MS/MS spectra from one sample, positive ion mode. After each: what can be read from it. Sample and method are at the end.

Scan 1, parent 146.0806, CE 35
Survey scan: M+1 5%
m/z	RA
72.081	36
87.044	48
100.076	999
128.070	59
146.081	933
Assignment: Likely formula C6H11NO3 ([M+H]+, ion C6H12NO3+). (p = 0.96). Elutes at 6.0 min.
Peak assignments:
87.044 = C4H7O2+ loss of C2H5NO
100.076 = C5H10NO+ loss of CH2O2
128.070 = C6H10NO2+ loss of H2O
146.081 = precursor
Structure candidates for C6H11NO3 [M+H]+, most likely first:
0.30 CN1CC(O)CC1C(=O)O
0.09 O=C(O)C1CCC(O)CN1
0.61 none of these

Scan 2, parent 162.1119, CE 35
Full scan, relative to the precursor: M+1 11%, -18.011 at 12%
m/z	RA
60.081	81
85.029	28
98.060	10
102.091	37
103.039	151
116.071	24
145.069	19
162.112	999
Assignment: The ion is C7H16NO3+. (p = 1.00). Elutes at 5.9 min.
Peak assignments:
60.081 = C3H10N+
85.029 = C4H5O2+ loss of C3H11NO
98.060 = C5H8NO+ loss of C2H8O2
102.091 = C5H12NO+ loss of C2H4O2
103.039 = C4H7O3+ loss of C3H9N
116.071 = C5H10NO2+ loss of C2H6O
162.112 = precursor

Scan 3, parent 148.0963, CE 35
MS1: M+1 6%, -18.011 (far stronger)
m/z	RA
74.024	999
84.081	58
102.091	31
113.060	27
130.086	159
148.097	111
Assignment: Level 2: Hydroxyisoleucine | C6H13NO3 | [M+H]+ | C(C)(O)C(C)C(N)C(=O)O. Elutes at 5.6 min.
Peak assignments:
74.024 = C2H4NO2+ loss of C4H10O
84.081 = C5H10N+ loss of CH2O2 + H2O
102.091 = C5H12NO+ loss of CH2O2
113.060 = C6H9O2+ loss of H2O + NH3
130.086 = C6H12NO2+ loss of H2O
148.097 = precursor

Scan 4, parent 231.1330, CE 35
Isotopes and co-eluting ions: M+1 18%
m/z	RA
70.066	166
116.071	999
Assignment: The ion is C10H19N2O4+. (p = 1.00). Elutes at 5.9 min.
Peak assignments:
70.066 = C4H8N+
116.071 = C5H10NO2+

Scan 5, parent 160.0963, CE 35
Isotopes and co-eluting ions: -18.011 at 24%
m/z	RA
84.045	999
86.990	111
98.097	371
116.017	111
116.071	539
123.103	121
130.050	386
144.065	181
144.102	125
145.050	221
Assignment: Likely formula C7H13NO3 ([M+H]+, ion C7H14NO3+). (p = 0.91). Elutes at 5.5 min.
Peak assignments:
84.045 = C4H6NO+ loss of C3H8O2
98.097 = C6H12N+ loss of CH2O3
116.071 = C5H10NO2+ loss of C2H4O
130.050 = C5H8NO3+ loss of C2H6
144.065 = C6H10NO3+ loss of CH4
Structure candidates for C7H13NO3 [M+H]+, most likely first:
0.07 3-hydroxy-2-(prop-2-enylamino)butanoic acid, C=CCNC(C(=O)O)C(C)O
0.04 1-(1-hydroxyethyl)pyrrolidine-2-carboxylic acid, CC(O)N1CCCC1C(=O)O
0.89 none of these

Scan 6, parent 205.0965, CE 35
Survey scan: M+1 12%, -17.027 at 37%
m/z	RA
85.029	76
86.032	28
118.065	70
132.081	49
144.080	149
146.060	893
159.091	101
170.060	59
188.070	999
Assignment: C11H12N2O2, seen as [M+H]+. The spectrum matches Tryptophan, NC(Cc1c[nH]c2ccccc12)C(=O)O (MSI level 2). Could also be O=C(O)CNCc1c[nH]c2ccccc12. Elutes at 5.2 min.
Peak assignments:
118.065 = C8H8N+ loss of C3H5NO2
132.081 = C9H10N+ loss of C2H3NO2
144.080 = C10H10N+ loss of CH3NO2
146.060 = C9H8NO+ loss of C2H5NO
159.091 = C10H11N2+ loss of CH2O2
170.060 = C11H8NO+ loss of H2O + NH3
188.070 = C11H10NO2+ loss of NH3

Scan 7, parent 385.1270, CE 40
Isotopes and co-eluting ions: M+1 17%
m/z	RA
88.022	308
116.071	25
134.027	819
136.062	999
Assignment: S-adenosylhomocysteine, Nc1ncnc2c1ncn2C1OC(CSCCC(N)C(=O)O)C(O)C1O; C14H20N6O5S, [M+H]+. No standard was run. (p = 0.91). Elutes at 6.1 min.
Peak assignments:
88.022 = C3H6NS+
134.027 = C4H8NO2S+ (*SCCC(N)C(=O)O)
136.062 = C5H6N5+ protonated adenine
Structure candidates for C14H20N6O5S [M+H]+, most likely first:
0.91 S-adenosylhomocysteine, Nc1ncnc2c1ncn2C1OC(CSCCC(N)C(=O)O)C(O)C1O
0.09 none of these

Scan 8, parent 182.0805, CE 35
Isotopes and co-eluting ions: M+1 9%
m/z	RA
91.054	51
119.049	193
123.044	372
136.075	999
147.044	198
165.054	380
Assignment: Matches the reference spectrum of Tyrosine. Formula C9H11NO3, ion [M+H]+, structure NC(Cc1ccc(O)cc1)C(=O)O. A positional isomer or stereoisomer could give the same spectrum. Elutes at 5.8 min.
Peak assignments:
91.054 = C7H7+ loss of C2H5NO3
119.049 = C8H7O+ loss of CH5NO2
123.044 = C7H7O2+ loss of C2H5NO
136.075 = C8H10NO+ loss of CH2O2
147.044 = C9H7O2+ loss of H2O + NH3
165.054 = C9H9O3+ loss of NH3

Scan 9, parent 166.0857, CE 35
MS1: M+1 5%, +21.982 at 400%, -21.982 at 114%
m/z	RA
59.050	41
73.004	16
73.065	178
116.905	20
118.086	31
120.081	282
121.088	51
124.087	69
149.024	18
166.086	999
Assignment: Likely formula C9H11NO2 ([M+H]+, ion C9H12NO2+). (p = 0.91). Elutes at 5.4 min.
Peak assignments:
59.050 = C3H7O+
73.065 = C4H9O+ loss of C5H3NO
120.081 = C8H10N+ loss of CH2O2
121.088 = C8H11N+•
166.086 = precursor
Structure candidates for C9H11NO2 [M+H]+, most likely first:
0.36 2-(4-aminophenyl)propanoic acid, CC(C(=O)O)c1ccc(N)cc1
0.22 Phenylalanine, NC(Cc1ccccc1)C(=O)O
0.04 2-(6,7-dihydro-5H-pyrrolizin-3-yl)acetic acid, O=C(O)Cc1ccc2n1CCC2
0.38 none of these

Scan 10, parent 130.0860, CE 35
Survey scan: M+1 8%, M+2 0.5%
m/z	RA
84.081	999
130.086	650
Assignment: Likely formula C6H11NO2 ([M+H]+, ion C6H12NO2+). Class: Carboxylic acids and derivatives. (p = 0.97). Elutes at 5.4 min.
Peak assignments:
84.081 = C5H10N+ loss of CH2O2
130.086 = precursor

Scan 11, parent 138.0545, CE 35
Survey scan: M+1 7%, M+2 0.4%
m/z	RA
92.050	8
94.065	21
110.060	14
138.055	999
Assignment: The ion is C7H8NO2+. Class: Pyridines and derivatives. (p = 1.00). Elutes at 5.2 min.
Peak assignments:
92.050 = C6H6N+ loss of CH2O2
94.065 = C6H8N+ loss of CO2
110.060 = C6H8NO+ loss of CO
138.055 = precursor

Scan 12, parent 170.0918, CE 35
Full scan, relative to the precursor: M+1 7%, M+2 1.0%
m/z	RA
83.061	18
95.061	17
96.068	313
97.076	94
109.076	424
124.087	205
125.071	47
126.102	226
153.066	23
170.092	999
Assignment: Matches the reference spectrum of 3-methylhistidine. Formula C7H11N3O2, ion [M+H]+, structure Cn1cncc1CC(N)C(=O)O. The spectrum does not separate it from 1-Methyl-L-histidine (Cn1cnc(CC(N)C(=O)O)c1). Elutes at 5.7 min.
Peak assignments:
83.061 = C4H7N2+ loss of C3H5NO2
95.061 = C5H7N2+ loss of C2H5NO2
97.076 = C5H9N2+ loss of C2H3NO2
109.076 = C6H9N2+ loss of CH3NO2
124.087 = C6H10N3+ loss of CH2O2
125.071 = C6H9N2O+ loss of CH3NO
126.102 = C6H12N3+ loss of CO2
153.066 = C7H9N2O2+ loss of NH3
170.092 = precursor

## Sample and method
Species: Mus musculus
Acquired on: Thermo Q Exactive Orbitrap
Sample: genotype: wild type dam; treatment: 13C-glucose infusion of dam for 3 hours; time: embryonic day 15; health: normal pregnancy (euglycemic); material: fetal brain; chromatography: HILIC; SeQuant ZIC-HILIC (150 x 2.1mm,5um)
Title: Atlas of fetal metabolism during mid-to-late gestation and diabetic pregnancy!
